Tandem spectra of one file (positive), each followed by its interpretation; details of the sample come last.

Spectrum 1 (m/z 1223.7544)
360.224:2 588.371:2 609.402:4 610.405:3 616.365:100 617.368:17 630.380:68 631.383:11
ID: Not annotated. Observed at 5.9 min.

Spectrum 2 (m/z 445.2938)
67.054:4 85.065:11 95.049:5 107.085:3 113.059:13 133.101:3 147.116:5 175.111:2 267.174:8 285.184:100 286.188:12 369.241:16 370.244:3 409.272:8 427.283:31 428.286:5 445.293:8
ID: Fragment formulas: 427.283 C27H39O4+, 369.241 C24H33O3+, 285.184 C19H25O2+, 113.059 C6H9O2+. The ion is C27H41O5+. Likely class: Steroids and steroid derivatives. Observed at 5.9 min.

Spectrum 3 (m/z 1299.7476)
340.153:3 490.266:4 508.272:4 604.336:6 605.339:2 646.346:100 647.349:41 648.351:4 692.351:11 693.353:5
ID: Unassigned. Observed at 5.9 min.

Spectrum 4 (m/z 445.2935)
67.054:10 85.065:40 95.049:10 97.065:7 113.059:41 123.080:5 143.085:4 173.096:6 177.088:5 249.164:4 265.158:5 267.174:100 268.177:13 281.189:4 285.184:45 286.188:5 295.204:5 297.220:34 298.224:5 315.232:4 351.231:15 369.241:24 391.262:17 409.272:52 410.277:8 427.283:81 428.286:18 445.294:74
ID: Main product ions: 427.283 C27H39O4+, 267.174 C19H23O+. The ion is C27H41O5+. Observed at 5.7 min.

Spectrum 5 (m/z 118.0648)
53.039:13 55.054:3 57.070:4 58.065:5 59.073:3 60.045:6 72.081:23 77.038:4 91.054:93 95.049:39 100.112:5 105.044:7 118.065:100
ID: Fragments: 91.054 C7H7+, 77.038 C6H5+, 53.039 C4H5+. The ion is C8H8N+. Observed at 6.0 min.

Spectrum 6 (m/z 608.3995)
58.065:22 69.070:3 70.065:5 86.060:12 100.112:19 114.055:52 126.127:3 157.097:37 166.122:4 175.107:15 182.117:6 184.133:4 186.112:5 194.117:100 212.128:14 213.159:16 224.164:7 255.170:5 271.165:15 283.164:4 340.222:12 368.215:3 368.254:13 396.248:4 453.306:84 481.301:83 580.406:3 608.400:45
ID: Fragments: 481.301 C24H41N4O6+, 453.306 C23H41N4O5+, 194.117 C11H16NO2+, 114.055 C5H8NO2+. The ion is C31H54N5O7+. Likely class: Peptidomimetics. Observed at 5.9 min.

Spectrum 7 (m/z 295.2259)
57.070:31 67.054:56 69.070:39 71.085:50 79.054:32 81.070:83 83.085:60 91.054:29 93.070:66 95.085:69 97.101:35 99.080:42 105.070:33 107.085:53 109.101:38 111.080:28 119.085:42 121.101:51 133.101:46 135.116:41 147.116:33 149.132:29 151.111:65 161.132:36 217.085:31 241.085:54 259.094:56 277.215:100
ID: Assigned ions: 277.215 C18H29O2+, 95.085 C7H11+, 81.070 C6H9+. The ion is C18H31O3+. Observed at 5.7 min.

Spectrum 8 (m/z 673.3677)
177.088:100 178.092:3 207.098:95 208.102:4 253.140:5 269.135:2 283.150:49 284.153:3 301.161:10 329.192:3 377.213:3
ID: No annotation. Observed at 5.8 min.

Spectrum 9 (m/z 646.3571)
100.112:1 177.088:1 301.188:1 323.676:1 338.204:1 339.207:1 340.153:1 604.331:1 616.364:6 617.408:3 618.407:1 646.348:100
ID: Unassigned. Observed at 6.0 min.

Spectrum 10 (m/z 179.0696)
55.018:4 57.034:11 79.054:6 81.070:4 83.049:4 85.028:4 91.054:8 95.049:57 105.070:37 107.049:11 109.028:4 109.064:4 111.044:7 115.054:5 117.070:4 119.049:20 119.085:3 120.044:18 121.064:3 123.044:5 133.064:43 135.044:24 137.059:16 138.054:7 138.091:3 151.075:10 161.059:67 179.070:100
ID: Assigned ions: 161.059 C10H9O2+, 133.064 C9H9O+, 105.070 C8H9+, 95.049 C6H7O+. C10H11O3+; most likely C10H10O3 as [M+H]+. No structure assigned. Observed at 5.8 min.

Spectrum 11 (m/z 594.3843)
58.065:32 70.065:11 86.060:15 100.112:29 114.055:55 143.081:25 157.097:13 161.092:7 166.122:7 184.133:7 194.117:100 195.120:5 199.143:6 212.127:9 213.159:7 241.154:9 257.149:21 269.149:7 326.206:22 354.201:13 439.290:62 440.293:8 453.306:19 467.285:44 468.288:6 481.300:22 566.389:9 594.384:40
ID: Fragments: 467.285 C23H39N4O6+, 439.290 C22H39N4O5+, 194.117 C11H16NO2+, 114.055 C5H8NO2+, 100.112 C6H14N+, 58.065 C3H8N+. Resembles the [M+H]+ spectrum of destruxin B2 (CC(C)CC1OC(=O)CCNC(=O)C(C)N(C)C(=O)C(C(C)C)N(C)C(=O)C(C(C)C)NC(=O)C2CCCN2C1=O, m/z 580.3705); the precursor differs by +CH2. That gives C30H51N5O7 ([M+H]+). The scaffold is a hypothesis. Observed at 5.8 min.

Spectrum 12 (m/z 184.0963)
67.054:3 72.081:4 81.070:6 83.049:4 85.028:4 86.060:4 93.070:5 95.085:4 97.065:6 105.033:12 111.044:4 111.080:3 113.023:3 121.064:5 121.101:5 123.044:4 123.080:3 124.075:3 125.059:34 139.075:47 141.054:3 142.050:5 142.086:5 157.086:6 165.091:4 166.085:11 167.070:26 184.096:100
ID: Peaks explained: 167.070 C9H11O3+, 166.085 C9H12NO2+, 157.086 C8H13O3+, 139.075 C8H11O2+, 125.059 C7H9O2+, 105.033 C7H5O+. C9H14NO3+; most likely C9H13NO3 as [M+H]+. No structure assigned. Observed at 5.7 min.
Structure candidates for C9H13NO3 [M+H]+, most likely first: 3-Aipta, CC(=O)C1=C(O)C(C(C)C)NC1=O, p=0.20 | something else, p=0.80

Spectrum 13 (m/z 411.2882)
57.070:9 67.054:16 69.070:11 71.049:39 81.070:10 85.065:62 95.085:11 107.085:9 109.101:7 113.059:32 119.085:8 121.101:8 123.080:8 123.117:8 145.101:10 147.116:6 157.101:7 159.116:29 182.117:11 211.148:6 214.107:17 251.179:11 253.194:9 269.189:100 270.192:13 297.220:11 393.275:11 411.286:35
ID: Fragment formulas: 269.189 C19H25O+, 113.059 C6H9O2+, 85.065 C5H9O+, 71.049 C4H7O+. The ion is C27H39O3+. Observed at 6.0 min.

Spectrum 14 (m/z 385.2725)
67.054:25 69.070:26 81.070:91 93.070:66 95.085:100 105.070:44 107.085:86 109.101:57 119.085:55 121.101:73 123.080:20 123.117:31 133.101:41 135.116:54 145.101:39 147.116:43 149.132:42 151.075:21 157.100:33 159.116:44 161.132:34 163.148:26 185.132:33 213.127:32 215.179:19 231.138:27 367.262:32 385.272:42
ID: Assigned ions: 95.085 C7H11+, 81.070 C6H9+. The ion is C25H37O3+. Observed at 5.8 min.

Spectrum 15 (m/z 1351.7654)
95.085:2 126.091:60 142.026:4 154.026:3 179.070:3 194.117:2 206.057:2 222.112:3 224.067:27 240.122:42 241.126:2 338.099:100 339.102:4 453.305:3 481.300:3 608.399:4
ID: Unknown. Observed at 5.9 min.

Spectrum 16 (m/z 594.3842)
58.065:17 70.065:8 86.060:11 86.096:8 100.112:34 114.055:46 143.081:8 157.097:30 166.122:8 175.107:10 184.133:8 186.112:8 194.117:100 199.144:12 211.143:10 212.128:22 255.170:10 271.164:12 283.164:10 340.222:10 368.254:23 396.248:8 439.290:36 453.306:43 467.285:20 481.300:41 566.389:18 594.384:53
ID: Peaks explained: 453.306 C23H41N4O5+, 194.117 C11H16NO2+, 114.055 C5H8NO2+. The ion is C30H52N5O7+. Observed at 5.6 min.

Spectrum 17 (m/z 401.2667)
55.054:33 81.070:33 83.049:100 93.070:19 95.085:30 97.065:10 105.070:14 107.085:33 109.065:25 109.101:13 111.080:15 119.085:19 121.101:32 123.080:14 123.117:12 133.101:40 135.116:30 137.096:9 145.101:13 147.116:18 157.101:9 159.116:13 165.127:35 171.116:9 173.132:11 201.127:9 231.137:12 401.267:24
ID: Fragments: 165.127 C11H17O+, 133.101 C10H13+, 83.049 C5H7O+. C25H37O4+; most likely C25H36O4 as [M+H]+. No structure assigned. Likely class: Prenol lipids. Observed at 5.9 min.

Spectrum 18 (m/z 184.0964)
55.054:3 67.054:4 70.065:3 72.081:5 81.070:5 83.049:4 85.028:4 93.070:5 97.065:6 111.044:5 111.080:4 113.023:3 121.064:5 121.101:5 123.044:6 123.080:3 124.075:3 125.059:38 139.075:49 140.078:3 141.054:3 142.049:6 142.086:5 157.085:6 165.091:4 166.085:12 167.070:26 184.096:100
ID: Fragments: 167.070 C9H11O3+, 166.085 C9H12NO2+, 139.075 C8H11O2+, 125.059 C7H9O2+. The ion is C9H14NO3+. Observed at 5.9 min.

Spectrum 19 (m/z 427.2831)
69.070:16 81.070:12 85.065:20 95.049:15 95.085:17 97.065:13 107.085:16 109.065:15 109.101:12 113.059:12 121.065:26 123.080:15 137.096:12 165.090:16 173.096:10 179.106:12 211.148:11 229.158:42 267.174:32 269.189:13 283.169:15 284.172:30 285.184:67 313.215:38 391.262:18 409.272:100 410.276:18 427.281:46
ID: Main product ions: 409.272 C27H37O3+, 313.215 C21H29O2+, 285.184 C19H25O2+, 229.158 C16H21O+. The ion is C27H39O4+. Observed at 6.0 min.

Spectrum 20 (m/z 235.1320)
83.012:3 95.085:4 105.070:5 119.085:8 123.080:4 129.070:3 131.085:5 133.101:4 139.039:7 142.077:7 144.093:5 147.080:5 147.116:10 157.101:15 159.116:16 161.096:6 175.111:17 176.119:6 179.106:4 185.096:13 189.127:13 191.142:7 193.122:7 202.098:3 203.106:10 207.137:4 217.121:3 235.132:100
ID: Assigned ions: 203.106 C13H15O2+, 189.127 C13H17O+, 185.096 C13H13O+, 175.111 C12H15O+, 159.116 C12H15+, 157.101 C12H13+. The ion is C14H19O3+. Likely class: Pyrans. Observed at 5.8 min.

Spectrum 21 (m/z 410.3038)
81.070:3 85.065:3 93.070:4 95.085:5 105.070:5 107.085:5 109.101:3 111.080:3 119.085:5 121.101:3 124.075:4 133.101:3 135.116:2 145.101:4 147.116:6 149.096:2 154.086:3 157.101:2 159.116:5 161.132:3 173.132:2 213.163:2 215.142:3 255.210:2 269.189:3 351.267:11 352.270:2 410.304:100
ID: Fragment formulas: 351.267 C25H35O+, 159.116 C12H15+, 147.116 C11H15+, 119.085 C9H11+, 107.085 C8H11+, 95.085 C7H11+. The ion is C27H40NO2+. Observed at 5.7 min.

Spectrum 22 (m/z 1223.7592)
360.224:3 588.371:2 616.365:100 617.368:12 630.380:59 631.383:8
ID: Unknown. Observed at 5.7 min.

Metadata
Organism: Alternaria
Instrument: Q Exactive
Time: 3 weeks
Material: fungal culture extract
Extract: ethyl acetate
Method: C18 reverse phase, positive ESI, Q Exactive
Dataset: Chemical and Genetic Fungal Diversity
Tags: LCMS, ALTERNARIA
Accession: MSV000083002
